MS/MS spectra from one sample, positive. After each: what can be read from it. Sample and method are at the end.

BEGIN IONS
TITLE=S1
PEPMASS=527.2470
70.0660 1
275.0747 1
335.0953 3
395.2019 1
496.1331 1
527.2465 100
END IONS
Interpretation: No confident match or formula. Energy setting: 27.5.

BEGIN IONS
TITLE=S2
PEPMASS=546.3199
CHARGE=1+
69.0708 7 C5H9+
81.0706 10 C6H9+
93.0704 7 C7H9+
95.0861 10 C7H11+
105.0704 8 C8H9+
107.0860 7 C8H11+
119.0858 8 C9H11+
123.0807 14 C8H11O+
133.1015 7 C10H13+
135.0807 7 C9H11O+
175.1480 7 C13H19+
179.1430 21 C12H19O+
331.2634 12 C22H35O2+
405.3001 100 C25H41O4+
END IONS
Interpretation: Ion formula C27H49NO8P+; adduct and structure open. Class: Glycerophospholipids. Energy setting: 27.5.

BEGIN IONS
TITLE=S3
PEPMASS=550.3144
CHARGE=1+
60.0817 7 C3H10N+
86.0971 31 C5H12N+
104.1075 6 C5H14NO+
125.0000 20 C2H6O4P+
184.0734 100 C5H15NO4P+
550.3135 8 C26H49NO9P+ precursor
END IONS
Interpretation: Ion formula C26H49NO9P+; adduct and structure open. Class: Glycerophospholipids. Energy setting: 27.5.

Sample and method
Species named by the depositors: Sagittaria trifolia
Acquired on: Q Exactive
Dataset: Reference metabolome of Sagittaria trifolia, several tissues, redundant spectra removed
